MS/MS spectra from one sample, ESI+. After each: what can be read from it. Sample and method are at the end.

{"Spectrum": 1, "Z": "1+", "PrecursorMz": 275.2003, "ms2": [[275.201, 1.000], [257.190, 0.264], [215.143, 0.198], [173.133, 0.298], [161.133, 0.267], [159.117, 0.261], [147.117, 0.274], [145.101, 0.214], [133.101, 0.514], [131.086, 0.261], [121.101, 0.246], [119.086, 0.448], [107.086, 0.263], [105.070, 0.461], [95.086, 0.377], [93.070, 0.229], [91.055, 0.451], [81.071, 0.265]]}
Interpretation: The ion is C18H27O2+. Likely class: Fatty Acyls. Eluted at 589 s.
Peaks: m/z 81.071 C6H9+ | m/z 91.055 C7H7+ | m/z 93.070 C7H9+ | m/z 95.086 C7H11+ | m/z 105.070 C8H9+ | m/z 107.086 C8H11+ | m/z 119.086 C9H11+ | m/z 131.086 C10H11+ | m/z 147.117 C11H15+ | m/z 159.117 C12H15+ | m/z 161.133 C12H17+ | m/z 173.133 C13H17+ | m/z 215.143 C15H19O+ (loss of C3H8O) | m/z 257.190 C18H25O+ (loss of H2O) | m/z 275.201 C18H27O2+ (precursor)

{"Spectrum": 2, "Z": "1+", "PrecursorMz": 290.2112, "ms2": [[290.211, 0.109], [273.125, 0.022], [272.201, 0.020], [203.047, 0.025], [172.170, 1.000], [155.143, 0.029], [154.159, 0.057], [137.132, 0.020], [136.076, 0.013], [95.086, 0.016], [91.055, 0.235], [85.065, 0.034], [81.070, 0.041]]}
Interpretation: Ion C18H28NO2+, likely [M+H]+ of C18H27NO2; structure open. Likely class: Benzene and substituted derivatives. Eluted at 590 s.
Peaks: m/z 81.070 C6H9+ | m/z 91.055 C7H7+ | m/z 154.159 C10H20N+ | m/z 172.170 C10H22NO+ | m/z 290.211 C18H28NO2+ (precursor)

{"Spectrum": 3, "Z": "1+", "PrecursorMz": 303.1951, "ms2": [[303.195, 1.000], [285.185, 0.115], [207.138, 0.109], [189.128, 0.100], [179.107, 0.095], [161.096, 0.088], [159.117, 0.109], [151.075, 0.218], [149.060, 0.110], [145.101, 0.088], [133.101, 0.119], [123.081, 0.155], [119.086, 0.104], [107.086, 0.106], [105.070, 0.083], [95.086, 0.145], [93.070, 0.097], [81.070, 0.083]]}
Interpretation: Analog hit: FA 18:4+1O | CCC=CCC1C(=O)C=CC1CCCCCCCC(=O)O | [M+H-H2O]+ | delta +27.9949 | +CO. That gives C19H27O3+. The link is tentative. Eluted at 591 s.
Peaks: m/z 81.070 C6H9+ | m/z 93.070 C7H9+ | m/z 95.086 C7H11+ | m/z 105.070 C8H9+ | m/z 107.086 C8H11+ | m/z 119.086 C9H11+ | m/z 123.081 C8H11O+ | m/z 149.060 C9H9O2+ | m/z 151.075 C9H11O2+ | m/z 159.117 C12H15+ | m/z 161.096 C11H13O+ | m/z 179.107 C11H15O2+ | m/z 189.128 C13H17O+ | m/z 207.138 C13H19O2+ (loss of C6H8O) | m/z 285.185 C19H25O2+ (loss of H2O) | m/z 303.195 C19H27O3+ (precursor)

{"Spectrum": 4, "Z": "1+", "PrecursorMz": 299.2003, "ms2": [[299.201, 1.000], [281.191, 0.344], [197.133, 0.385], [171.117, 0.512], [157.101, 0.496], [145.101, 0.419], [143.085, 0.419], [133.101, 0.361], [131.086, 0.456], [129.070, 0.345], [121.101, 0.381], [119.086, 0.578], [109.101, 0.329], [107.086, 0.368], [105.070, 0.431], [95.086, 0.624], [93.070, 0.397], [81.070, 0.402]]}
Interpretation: The ion is C20H27O2+. Eluted at 593 s.
Peaks: m/z 81.070 C6H9+ | m/z 93.070 C7H9+ | m/z 95.086 C7H11+ | m/z 105.070 C8H9+ | m/z 107.086 C8H11+ | m/z 109.101 C8H13+ | m/z 119.086 C9H11+ | m/z 129.070 C10H9+ | m/z 131.086 C10H11+ | m/z 143.085 C11H11+ | m/z 157.101 C12H13+ | m/z 171.117 C13H15+ | m/z 197.133 C15H17+ | m/z 281.191 C20H25O+ (loss of H2O) | m/z 299.201 C20H27O2+ (precursor)

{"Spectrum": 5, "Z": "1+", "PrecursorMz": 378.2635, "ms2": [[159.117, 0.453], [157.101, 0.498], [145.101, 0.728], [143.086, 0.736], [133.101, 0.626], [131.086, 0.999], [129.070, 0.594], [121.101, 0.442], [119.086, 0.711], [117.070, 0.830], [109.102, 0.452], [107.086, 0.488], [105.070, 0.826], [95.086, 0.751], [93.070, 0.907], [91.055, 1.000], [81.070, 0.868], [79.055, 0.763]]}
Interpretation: The ion is C22H36NO4+. Eluted at 594 s.
Peaks: m/z 79.055 C6H7+ | m/z 81.070 C6H9+ | m/z 91.055 C7H7+ | m/z 93.070 C7H9+ | m/z 95.086 C7H11+ | m/z 105.070 C8H9+ | m/z 107.086 C8H11+ | m/z 109.102 C8H13+ | m/z 117.070 C9H9+ | m/z 119.086 C9H11+ | m/z 129.070 C10H9+ | m/z 131.086 C10H11+ | m/z 143.086 C11H11+ | m/z 157.101 C12H13+ | m/z 159.117 C12H15+

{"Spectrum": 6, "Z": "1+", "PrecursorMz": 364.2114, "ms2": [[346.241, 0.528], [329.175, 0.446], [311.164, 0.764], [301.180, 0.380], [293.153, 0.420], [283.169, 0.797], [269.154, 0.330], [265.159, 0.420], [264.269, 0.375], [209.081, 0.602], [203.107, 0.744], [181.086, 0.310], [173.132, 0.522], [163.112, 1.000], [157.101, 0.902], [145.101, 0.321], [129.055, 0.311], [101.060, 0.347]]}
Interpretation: The ion is C20H30NO5+. Eluted at 595 s.
Peaks: m/z 101.060 C5H9O2+ | m/z 129.055 C6H9O3+ | m/z 157.101 C12H13+ | m/z 163.112 C11H15O+ | m/z 173.132 C13H17+ | m/z 181.086 C10H13O3+ | m/z 203.107 C13H15O2+ | m/z 209.081 C11H13O4+ | m/z 265.159 C19H21O+ (loss of CH9NO4) | m/z 269.154 C18H21O2+ (loss of C2H9NO3) | m/z 283.169 C19H23O2+ (loss of CH7NO3) | m/z 293.153 C20H21O2+ (loss of H9NO3) | m/z 301.180 C19H25O3+ (loss of CH5NO2) | m/z 311.164 C20H23O3+ (loss of 2 H2O + NH3) | m/z 329.175 C20H25O4+ (loss of H2O + NH3)

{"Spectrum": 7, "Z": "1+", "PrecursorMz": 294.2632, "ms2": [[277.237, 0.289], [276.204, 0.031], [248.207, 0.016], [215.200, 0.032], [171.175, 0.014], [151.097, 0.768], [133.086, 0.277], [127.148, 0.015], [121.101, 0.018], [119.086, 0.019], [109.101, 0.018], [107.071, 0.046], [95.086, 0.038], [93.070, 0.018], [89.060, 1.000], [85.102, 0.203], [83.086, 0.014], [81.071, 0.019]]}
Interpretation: Ion C15H36NO4+, likely [M+NH4]+ of C15H32O4; structure open. Likely class: Organooxygen compounds. Eluted at 597 s.
Chance of each structure for C15H32O4 [M+NH4]+: 2-[2-(2-nonoxyethoxy)ethoxy]ethanol, CCCCCCCCCOCCOCCOCCO: 45% | 2-[2-[2-(7-methyloctoxy)ethoxy]ethoxy]ethanol, CC(C)CCCCCCOCCOCCOCCO: 4% | other: 51%
Peaks: m/z 85.102 C6H13+ | m/z 107.071 C4H11O3+ | m/z 151.097 C6H15O4+ | m/z 277.237 C15H33O4+ (loss of NH3)

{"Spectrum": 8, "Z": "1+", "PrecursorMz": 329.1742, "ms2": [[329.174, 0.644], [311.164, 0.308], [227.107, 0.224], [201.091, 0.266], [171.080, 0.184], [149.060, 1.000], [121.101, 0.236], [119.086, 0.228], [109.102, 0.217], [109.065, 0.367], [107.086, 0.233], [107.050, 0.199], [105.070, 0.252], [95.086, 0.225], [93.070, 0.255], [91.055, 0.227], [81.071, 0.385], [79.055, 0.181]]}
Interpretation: The ion is C20H25O4+. May be an in-source fragment of scan 6. Eluted at 598 s.
Peaks: m/z 79.055 C6H7+ | m/z 81.071 C6H9+ | m/z 91.055 C7H7+ | m/z 93.070 C7H9+ | m/z 95.086 C7H11+ | m/z 105.070 C8H9+ | m/z 107.050 C7H7O+ | m/z 107.086 C8H11+ | m/z 109.065 C7H9O+ | m/z 109.102 C8H13+ | m/z 119.086 C9H11+ | m/z 149.060 C9H9O2+ | m/z 171.080 C12H11O+ | m/z 201.091 C13H13O2+ | m/z 227.107 C15H15O2+ | m/z 311.164 C20H23O3+ (loss of H2O) | m/z 329.174 C20H25O4+ (precursor)

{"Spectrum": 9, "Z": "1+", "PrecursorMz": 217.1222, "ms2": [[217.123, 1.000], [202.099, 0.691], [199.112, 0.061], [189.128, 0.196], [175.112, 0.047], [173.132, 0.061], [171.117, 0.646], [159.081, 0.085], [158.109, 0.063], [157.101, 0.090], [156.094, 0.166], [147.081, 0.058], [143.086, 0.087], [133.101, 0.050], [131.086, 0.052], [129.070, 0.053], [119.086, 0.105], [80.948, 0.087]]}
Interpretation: The ion is C14H17O2+. Eluted at 601 s.
Peaks: m/z 119.086 C9H11+ (loss of C5H6O2) | m/z 129.070 C10H9+ (loss of C4H8O2) | m/z 131.086 C10H11+ (loss of C4H6O2) | m/z 143.086 C11H11+ (loss of C3H6O2) | m/z 147.081 C10H11O+ (loss of C4H6O) | m/z 156.094 C12H12+• | m/z 157.101 C12H13+ (loss of C2H4O2) | m/z 159.081 C11H11O+ (loss of C3H6O) | m/z 171.117 C13H15+ (loss of CH2O2) | m/z 173.132 C13H17+ (loss of CO2) | m/z 175.112 C12H15O+ (loss of C2H2O) | m/z 189.128 C13H17O+ (loss of CO) | m/z 199.112 C14H15O+ (loss of H2O) | m/z 202.099 C13H14O2+• | m/z 217.123 C14H17O2+ (precursor)

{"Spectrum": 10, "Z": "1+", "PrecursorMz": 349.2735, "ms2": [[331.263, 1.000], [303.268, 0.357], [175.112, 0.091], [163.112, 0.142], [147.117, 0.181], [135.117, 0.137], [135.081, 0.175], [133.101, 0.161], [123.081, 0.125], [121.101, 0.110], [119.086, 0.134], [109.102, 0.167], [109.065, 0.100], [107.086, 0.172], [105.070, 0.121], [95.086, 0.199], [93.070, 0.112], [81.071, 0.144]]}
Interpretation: The ion is C22H37O3+. Eluted at 601 s.
Chance of each structure for C22H36O3 [M+H]+: CC=Cc1oc(CCCCCCCCCCCCC(=O)O)c(C)c1C (in silico): 6% | CCCC=Cc1oc(CCCCCCCCCCC(=O)O)c(C)c1C: 6% | other: 88%
Peaks: m/z 81.071 C6H9+ | m/z 93.070 C7H9+ | m/z 95.086 C7H11+ | m/z 105.070 C8H9+ | m/z 107.086 C8H11+ | m/z 109.065 C7H9O+ | m/z 109.102 C8H13+ | m/z 119.086 C9H11+ | m/z 123.081 C8H11O+ | m/z 135.117 C10H15+ | m/z 147.117 C11H15+ | m/z 163.112 C11H15O+ | m/z 175.112 C12H15O+ | m/z 331.263 C22H35O2+ (loss of H2O)

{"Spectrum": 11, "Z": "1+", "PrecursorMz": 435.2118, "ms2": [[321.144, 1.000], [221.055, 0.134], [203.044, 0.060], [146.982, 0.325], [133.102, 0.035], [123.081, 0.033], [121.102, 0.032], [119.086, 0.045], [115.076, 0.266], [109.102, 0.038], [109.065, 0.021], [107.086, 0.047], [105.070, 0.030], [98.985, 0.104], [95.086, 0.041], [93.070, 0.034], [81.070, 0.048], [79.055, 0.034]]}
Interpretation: Ion C18H37NaO8P+, likely [M+Na]+ of C18H37O8P; structure open. Likely class: Organic phosphoric acids and derivatives. Eluted at 606 s.
Chance of each structure for C18H37O8P [M+Na]+: bis(2-butoxyethyl) 2-(4-oxobutoxy)ethyl phosphate, CCCCOCCOP(=O)(OCCOCCCC)OCCOCCCC=O: 11% | CCCCOCCOP(=O)(OCCOCCCC)OCCOC(=O)CCC (in silico): 8% | CCCCOCCOP(=O)(OCCOCCCC)OCCOC(=O)C(C)C (in silico): 3% | other: 78%
Peaks: m/z 81.070 C6H9+ | m/z 95.086 C7H11+ | m/z 107.086 C8H11+ | m/z 115.076 C6H11O2+ | m/z 119.086 C9H11+ | m/z 146.982 C2H5NaO4P+ | m/z 203.044 C6H13NaO4P+ | m/z 221.055 C6H15NaO5P+ | m/z 321.144 C12H27NaO6P+

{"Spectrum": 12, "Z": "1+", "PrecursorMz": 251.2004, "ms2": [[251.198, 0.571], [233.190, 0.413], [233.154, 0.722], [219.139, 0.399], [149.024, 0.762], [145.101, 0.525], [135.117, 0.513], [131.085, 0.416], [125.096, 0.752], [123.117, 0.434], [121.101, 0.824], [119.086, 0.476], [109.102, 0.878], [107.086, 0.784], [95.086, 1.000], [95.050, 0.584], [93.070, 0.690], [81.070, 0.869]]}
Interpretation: The ion is C16H27O2+. Eluted at 607 s.
Peaks: m/z 81.070 C6H9+ | m/z 93.070 C7H9+ | m/z 95.050 C6H7O+ | m/z 95.086 C7H11+ | m/z 107.086 C8H11+ | m/z 109.102 C8H13+ | m/z 119.086 C9H11+ | m/z 123.117 C9H15+ | m/z 125.096 C8H13O+ | m/z 131.085 C10H11+ | m/z 135.117 C10H15+ | m/z 233.190 C16H25O+ (loss of H2O) | m/z 251.198 C16H27O2+ (precursor)

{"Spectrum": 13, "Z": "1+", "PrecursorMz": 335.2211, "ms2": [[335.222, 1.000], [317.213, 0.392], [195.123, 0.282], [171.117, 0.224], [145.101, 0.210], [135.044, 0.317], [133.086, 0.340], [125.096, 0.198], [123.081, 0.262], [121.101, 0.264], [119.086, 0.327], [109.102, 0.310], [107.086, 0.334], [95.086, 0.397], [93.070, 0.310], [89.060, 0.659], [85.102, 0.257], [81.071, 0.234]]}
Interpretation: The ion is C20H31O4+. Eluted at 607 s.
Peaks: m/z 81.071 C6H9+ | m/z 85.102 C6H13+ | m/z 93.070 C7H9+ | m/z 95.086 C7H11+ | m/z 107.086 C8H11+ | m/z 109.102 C8H13+ | m/z 119.086 C9H11+ | m/z 123.081 C8H11O+ | m/z 125.096 C8H13O+ | m/z 135.044 C8H7O2+ | m/z 171.117 C13H15+ | m/z 335.222 C20H31O4+ (precursor)

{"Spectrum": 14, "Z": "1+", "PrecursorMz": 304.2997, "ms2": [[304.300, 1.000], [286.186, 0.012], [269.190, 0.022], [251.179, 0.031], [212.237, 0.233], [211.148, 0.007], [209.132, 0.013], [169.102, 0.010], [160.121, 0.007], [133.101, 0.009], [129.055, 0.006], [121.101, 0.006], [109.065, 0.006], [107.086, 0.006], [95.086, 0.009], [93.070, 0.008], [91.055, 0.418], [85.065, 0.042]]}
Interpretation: Benzododecinium, CCCCCCCCCCCC[N+](C)(C)Cc1ccccc1 or a close isomer (C21H38N, [M]+). Likely class: Benzene and substituted derivatives. Eluted at 608 s.
Chance of each structure for C21H38N [M]+: Benzododecinium, CCCCCCCCCCCC[N+](C)(C)Cc1ccccc1: 95% | other: 5%
Peaks: m/z 91.055 C7H7+ | m/z 212.237 C14H30N+ (loss of C7H8) | m/z 304.300 C21H38N+ (precursor)

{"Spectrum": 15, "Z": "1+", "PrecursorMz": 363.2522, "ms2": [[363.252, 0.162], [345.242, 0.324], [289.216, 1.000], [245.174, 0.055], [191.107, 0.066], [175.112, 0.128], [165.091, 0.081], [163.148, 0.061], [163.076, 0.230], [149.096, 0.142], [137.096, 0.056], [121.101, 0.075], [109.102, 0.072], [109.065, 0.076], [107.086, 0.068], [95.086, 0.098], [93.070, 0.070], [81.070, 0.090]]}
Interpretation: The ion is C22H35O4+. Eluted at 609 s.
Peaks: m/z 81.070 C6H9+ | m/z 93.070 C7H9+ | m/z 95.086 C7H11+ | m/z 107.086 C8H11+ | m/z 109.065 C7H9O+ | m/z 109.102 C8H13+ | m/z 137.096 C9H13O+ | m/z 149.096 C10H13O+ | m/z 163.076 C10H11O2+ | m/z 163.148 C12H19+ | m/z 165.091 C10H13O2+ | m/z 175.112 C12H15O+ | m/z 191.107 C12H15O2+ | m/z 245.174 C13H25O4+ | m/z 289.216 C19H29O2+ (loss of C3H6O2) | m/z 345.242 C22H33O3+ (loss of H2O) | m/z 363.252 C22H35O4+ (precursor)

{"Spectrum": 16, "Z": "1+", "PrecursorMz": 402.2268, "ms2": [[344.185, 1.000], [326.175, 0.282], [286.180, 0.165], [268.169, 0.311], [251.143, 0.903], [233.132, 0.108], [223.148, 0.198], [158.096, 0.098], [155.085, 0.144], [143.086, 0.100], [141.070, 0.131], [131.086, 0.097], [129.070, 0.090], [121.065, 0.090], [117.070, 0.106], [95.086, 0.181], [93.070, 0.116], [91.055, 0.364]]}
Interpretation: The ion is C23H32NO5+. Eluted at 610 s.
Peaks: m/z 91.055 C7H7+ | m/z 93.070 C7H9+ | m/z 95.086 C7H11+ | m/z 117.070 C9H9+ | m/z 121.065 C8H9O+ | m/z 129.070 C10H9+ | m/z 131.086 C10H11+ | m/z 141.070 C11H9+ | m/z 143.086 C11H11+ | m/z 155.085 C12H11+ | m/z 158.096 C11H12N+ | m/z 223.148 C17H19+ | m/z 251.143 C18H19O+ | m/z 268.169 C18H22NO+ | m/z 286.180 C18H24NO2+ | m/z 326.175 C20H24NO3+ (loss of C3H8O2) | m/z 344.185 C20H26NO4+ (loss of C3H6O)

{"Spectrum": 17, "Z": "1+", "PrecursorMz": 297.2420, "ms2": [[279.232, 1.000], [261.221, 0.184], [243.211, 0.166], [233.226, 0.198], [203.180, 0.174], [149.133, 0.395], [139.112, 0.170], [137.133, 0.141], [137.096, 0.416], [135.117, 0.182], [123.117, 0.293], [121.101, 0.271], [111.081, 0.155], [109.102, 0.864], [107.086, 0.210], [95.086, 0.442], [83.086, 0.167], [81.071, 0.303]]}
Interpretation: The ion is C18H33O3+. Eluted at 610 s.
Peaks: m/z 81.071 C6H9+ | m/z 83.086 C6H11+ | m/z 95.086 C7H11+ | m/z 107.086 C8H11+ | m/z 109.102 C8H13+ | m/z 111.081 C7H11O+ | m/z 123.117 C9H15+ | m/z 135.117 C10H15+ | m/z 137.096 C9H13O+ | m/z 137.133 C10H17+ | m/z 139.112 C9H15O+ | m/z 149.133 C11H17+ | m/z 203.180 C15H23+ (loss of C3H10O3) | m/z 233.226 C17H29+ (loss of CH2O2 + H2O) | m/z 243.211 C18H27+ (loss of 3 H2O) | m/z 261.221 C18H29O+ (loss of 2 H2O) | m/z 279.232 C18H31O2+ (loss of H2O)

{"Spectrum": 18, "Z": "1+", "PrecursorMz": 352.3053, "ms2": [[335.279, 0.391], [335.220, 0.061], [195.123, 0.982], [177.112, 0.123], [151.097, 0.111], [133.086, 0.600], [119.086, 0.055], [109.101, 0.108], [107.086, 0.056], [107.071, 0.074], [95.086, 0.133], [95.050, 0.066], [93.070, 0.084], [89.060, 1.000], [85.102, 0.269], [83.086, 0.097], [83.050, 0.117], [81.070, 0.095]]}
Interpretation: Ion C18H42NO5+, likely [M+NH4]+ of C18H38O5; structure open. Likely class: Organooxygen compounds. Eluted at 611 s.
Chance of each structure for C18H38O5 [M+NH4]+: 2-[2-[2-(2-decoxyethoxy)ethoxy]ethoxy]ethanol, CCCCCCCCCCOCCOCCOCCOCCO: 37% | 2-[2-[2-[2-(8-methylnonoxy)ethoxy]ethoxy]ethoxy]ethanol, CC(C)CCCCCCCOCCOCCOCCOCCO: 5% | other: 58%
Peaks: m/z 81.070 C6H9+ | m/z 83.050 C5H7O+ | m/z 83.086 C6H11+ | m/z 85.102 C6H13+ | m/z 93.070 C7H9+ | m/z 95.050 C6H7O+ | m/z 95.086 C7H11+ | m/z 107.071 C4H11O3+ | m/z 107.086 C8H11+ | m/z 109.101 C8H13+ | m/z 119.086 C9H11+ | m/z 151.097 C6H15O4+ | m/z 195.123 C8H19O5+ | m/z 335.279 C18H39O5+ (loss of NH3)

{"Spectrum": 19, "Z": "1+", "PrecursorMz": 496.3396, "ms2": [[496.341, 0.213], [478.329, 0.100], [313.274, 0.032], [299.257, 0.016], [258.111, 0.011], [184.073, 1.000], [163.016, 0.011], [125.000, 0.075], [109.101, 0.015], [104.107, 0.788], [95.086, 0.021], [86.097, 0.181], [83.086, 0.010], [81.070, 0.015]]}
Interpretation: Level 3: LPC 16:0 | C24H50NO7P | [M+H]+. Branching and the place of the chain on the backbone are not determined. Eluted at 611 s.
Peaks: m/z 86.097 C5H12N+ | m/z 104.107 C5H14NO+ | m/z 125.000 C2H6O4P+ | m/z 184.073 C5H15NO4P+ | m/z 478.329 C24H49NO6P+ (loss of H2O) | m/z 496.341 C24H51NO7P+ (precursor)

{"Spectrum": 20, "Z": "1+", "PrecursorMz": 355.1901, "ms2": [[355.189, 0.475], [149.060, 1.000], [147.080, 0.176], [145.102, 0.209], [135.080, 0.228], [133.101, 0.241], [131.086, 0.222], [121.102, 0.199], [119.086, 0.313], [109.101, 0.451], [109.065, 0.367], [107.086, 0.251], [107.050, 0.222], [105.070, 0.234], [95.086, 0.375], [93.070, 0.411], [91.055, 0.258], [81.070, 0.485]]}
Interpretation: The ion is C22H27O4+. Eluted at 613 s.
Peaks: m/z 81.070 C6H9+ | m/z 91.055 C7H7+ | m/z 93.070 C7H9+ | m/z 95.086 C7H11+ | m/z 105.070 C8H9+ | m/z 107.050 C7H7O+ | m/z 107.086 C8H11+ | m/z 109.065 C7H9O+ | m/z 109.101 C8H13+ | m/z 119.086 C9H11+ | m/z 131.086 C10H11+ | m/z 147.080 C10H11O+ | m/z 149.060 C9H9O2+ | m/z 355.189 C22H27O4+ (precursor)

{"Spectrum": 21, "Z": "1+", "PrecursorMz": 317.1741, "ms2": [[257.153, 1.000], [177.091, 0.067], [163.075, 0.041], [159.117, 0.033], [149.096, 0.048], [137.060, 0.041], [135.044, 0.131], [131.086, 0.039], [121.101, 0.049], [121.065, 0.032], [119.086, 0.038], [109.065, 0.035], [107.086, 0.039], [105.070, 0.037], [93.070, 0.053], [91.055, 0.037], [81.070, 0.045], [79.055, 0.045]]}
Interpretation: The ion is C19H25O4+. Eluted at 614 s.
Peaks: m/z 79.055 C6H7+ | m/z 81.070 C6H9+ | m/z 93.070 C7H9+ | m/z 135.044 C8H7O2+ | m/z 137.060 C8H9O2+ | m/z 149.096 C10H13O+ | m/z 163.075 C10H11O2+ | m/z 177.091 C11H13O2+ | m/z 257.153 C17H21O2+ (loss of C2H4O2)

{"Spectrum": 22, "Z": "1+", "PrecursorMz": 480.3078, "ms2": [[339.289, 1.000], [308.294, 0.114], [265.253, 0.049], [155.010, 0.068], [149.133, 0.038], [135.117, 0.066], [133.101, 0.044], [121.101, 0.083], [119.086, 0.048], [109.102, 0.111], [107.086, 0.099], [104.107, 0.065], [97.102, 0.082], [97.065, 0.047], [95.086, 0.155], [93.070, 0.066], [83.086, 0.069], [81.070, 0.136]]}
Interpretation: LPE 18:1, C23H46NO7P, [M+H]+; lysophosphatidylethanolamine by its class-specific fragments. Eluted at 614 s.
Peaks: m/z 81.070 C6H9+ | m/z 83.086 C6H11+ | m/z 93.070 C7H9+ | m/z 95.086 C7H11+ | m/z 97.065 C6H9O+ | m/z 97.102 C7H13+ | m/z 107.086 C8H11+ | m/z 109.102 C8H13+ | m/z 119.086 C9H11+ | m/z 135.117 C10H15+ | m/z 155.010 C3H8O5P+ | m/z 265.253 C18H33O+ | m/z 339.289 C21H39O3+

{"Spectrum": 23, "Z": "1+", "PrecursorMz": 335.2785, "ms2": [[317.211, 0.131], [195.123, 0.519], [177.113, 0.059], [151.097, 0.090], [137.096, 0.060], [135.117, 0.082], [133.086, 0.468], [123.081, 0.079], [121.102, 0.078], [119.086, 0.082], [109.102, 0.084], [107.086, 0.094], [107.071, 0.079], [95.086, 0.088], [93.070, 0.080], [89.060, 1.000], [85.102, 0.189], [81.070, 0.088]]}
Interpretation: Ion C18H39O5+, likely [M+H]+ of C18H38O5; structure open. Likely class: Organooxygen compounds. Eluted at 615 s.
Chance of each structure for C18H38O5 [M+H]+: 2-[2-[2-(2-decoxyethoxy)ethoxy]ethoxy]ethanol, CCCCCCCCCCOCCOCCOCCOCCO: 30% | 2-[2-[2-[2-(3-methylnonoxy)ethoxy]ethoxy]ethoxy]ethanol, CCCCCCC(C)CCOCCOCCOCCOCCO: 7% | 2-[2-[2-[2-(8-methylnonoxy)ethoxy]ethoxy]ethoxy]ethanol, CC(C)CCCCCCCOCCOCCOCCOCCO: 6% | 2-[2-[2-[2-(7-methylnonoxy)ethoxy]ethoxy]ethoxy]ethanol, CCC(C)CCCCCCOCCOCCOCCOCCO: 3% | other: 54%
Peaks: m/z 81.070 C6H9+ | m/z 85.102 C6H13+ | m/z 93.070 C7H9+ | m/z 95.086 C7H11+ | m/z 107.071 C4H11O3+ | m/z 107.086 C8H11+ | m/z 109.102 C8H13+ | m/z 119.086 C9H11+ | m/z 123.081 C8H11O+ | m/z 135.117 C10H15+ | m/z 137.096 C9H13O+ | m/z 151.097 C6H15O4+ | m/z 195.123 C8H19O5+

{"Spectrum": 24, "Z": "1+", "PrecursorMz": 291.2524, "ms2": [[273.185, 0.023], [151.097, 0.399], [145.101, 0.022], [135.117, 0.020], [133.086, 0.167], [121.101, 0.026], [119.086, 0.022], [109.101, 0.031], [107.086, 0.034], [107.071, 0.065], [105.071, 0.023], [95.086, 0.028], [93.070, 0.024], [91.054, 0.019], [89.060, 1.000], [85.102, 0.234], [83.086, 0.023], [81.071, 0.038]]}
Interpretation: Ion C16H35O4+, likely [M+H]+ of C16H34O4; structure open. Likely class: Organooxygen compounds. Eluted at 616 s.
Chance of each structure for C16H34O4 [M+H]+: 2-[2-(2-decoxyethoxy)ethoxy]ethanol, CCCCCCCCCCOCCOCCOCCO: 30% | 2-[2-[2-(8-methylnonoxy)ethoxy]ethoxy]ethanol, CC(C)CCCCCCCOCCOCCOCCO: 16% | 2-[2-[2-(7-methylnonoxy)ethoxy]ethoxy]ethanol, CCC(C)CCCCCCOCCOCCOCCO: 6% | 2-[2-[2-(3-methylnonoxy)ethoxy]ethoxy]ethanol, CCCCCCC(C)CCOCCOCCOCCO: 6% | other: 42%
Peaks: m/z 85.102 C6H13+ | m/z 107.071 C4H11O3+ | m/z 151.097 C6H15O4+

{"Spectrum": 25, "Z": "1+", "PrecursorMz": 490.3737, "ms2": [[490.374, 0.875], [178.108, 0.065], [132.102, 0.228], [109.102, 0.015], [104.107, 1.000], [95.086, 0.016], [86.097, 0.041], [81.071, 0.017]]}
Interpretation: The ion is C26H52NO7+. Eluted at 617 s.
Peaks: m/z 86.097 C5H12N+ | m/z 104.107 C5H14NO+ | m/z 132.102 C6H14NO2+ | m/z 178.108 C7H16NO4+ | m/z 490.374 C26H52NO7+ (precursor)

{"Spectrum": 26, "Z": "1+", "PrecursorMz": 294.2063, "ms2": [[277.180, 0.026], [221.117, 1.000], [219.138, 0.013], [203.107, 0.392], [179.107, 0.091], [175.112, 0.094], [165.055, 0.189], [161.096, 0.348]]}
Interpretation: The ion is C17H28NO3+. Likely class: Benzene and substituted derivatives. Eluted at 617 s.
Peaks: m/z 161.096 C11H13O+ | m/z 165.055 C9H9O3+ | m/z 175.112 C12H15O+ | m/z 179.107 C11H15O2+ | m/z 221.117 C13H17O3+ (loss of C4H11N)

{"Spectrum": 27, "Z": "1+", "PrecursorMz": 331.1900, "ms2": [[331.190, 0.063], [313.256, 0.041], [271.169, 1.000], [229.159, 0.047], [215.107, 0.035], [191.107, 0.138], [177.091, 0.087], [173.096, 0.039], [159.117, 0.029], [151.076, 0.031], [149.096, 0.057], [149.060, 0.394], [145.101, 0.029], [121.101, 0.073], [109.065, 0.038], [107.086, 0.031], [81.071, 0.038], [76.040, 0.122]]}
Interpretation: The ion is C20H27O4+. Eluted at 618 s.
Peaks: m/z 149.060 C9H9O2+ | m/z 149.096 C10H13O+ | m/z 177.091 C11H13O2+ | m/z 191.107 C12H15O2+ | m/z 229.159 C16H21O+ | m/z 271.169 C18H23O2+ (loss of C2H4O2) | m/z 331.190 C20H27O4+ (precursor)

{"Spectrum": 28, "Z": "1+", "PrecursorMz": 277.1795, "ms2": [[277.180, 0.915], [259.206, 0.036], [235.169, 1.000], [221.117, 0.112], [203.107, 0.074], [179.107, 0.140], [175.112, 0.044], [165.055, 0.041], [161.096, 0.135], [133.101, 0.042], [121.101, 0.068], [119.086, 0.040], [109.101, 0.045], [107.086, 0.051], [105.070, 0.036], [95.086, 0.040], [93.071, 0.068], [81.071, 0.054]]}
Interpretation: The ion is C17H25O3+. Eluted at 622 s.
Peaks: m/z 81.071 C6H9+ | m/z 93.071 C7H9+ | m/z 95.086 C7H11+ | m/z 107.086 C8H11+ | m/z 109.101 C8H13+ | m/z 119.086 C9H11+ | m/z 161.096 C11H13O+ | m/z 165.055 C9H9O3+ | m/z 175.112 C12H15O+ | m/z 179.107 C11H15O2+ (loss of C6H10O) | m/z 203.107 C13H15O2+ (loss of C4H10O) | m/z 221.117 C13H17O3+ (loss of C4H8) | m/z 235.169 C15H23O2+ (loss of C2H2O) | m/z 277.180 C17H25O3+ (precursor)

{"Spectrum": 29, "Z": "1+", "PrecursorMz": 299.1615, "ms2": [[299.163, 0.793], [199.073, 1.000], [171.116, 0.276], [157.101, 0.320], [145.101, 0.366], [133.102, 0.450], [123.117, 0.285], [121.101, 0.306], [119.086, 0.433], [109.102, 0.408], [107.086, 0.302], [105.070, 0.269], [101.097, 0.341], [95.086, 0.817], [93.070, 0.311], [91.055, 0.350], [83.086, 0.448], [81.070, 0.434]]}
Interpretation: The ion is C17H24NaO3+. This ion alone may not settle the call. Eluted at 622 s.
Peaks: m/z 81.070 C6H9+ | m/z 83.086 C6H11+ | m/z 91.055 C7H7+ | m/z 93.070 C7H9+ | m/z 95.086 C7H11+ | m/z 101.097 C6H13O+ | m/z 105.070 C8H9+ | m/z 107.086 C8H11+ | m/z 109.102 C8H13+ | m/z 119.086 C9H11+ | m/z 123.117 C9H15+ | m/z 157.101 C12H13+ | m/z 171.116 C13H15+ | m/z 199.073 C11H12NaO2+ | m/z 299.163 C17H24NaO3+ (precursor)

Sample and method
Source given for the study: environmental samples
Mass spectrometer: Q Exactive
Method: positive mode
Extract: PPL solid-phase extraction
Material: seawater dissolved organic matter
Title: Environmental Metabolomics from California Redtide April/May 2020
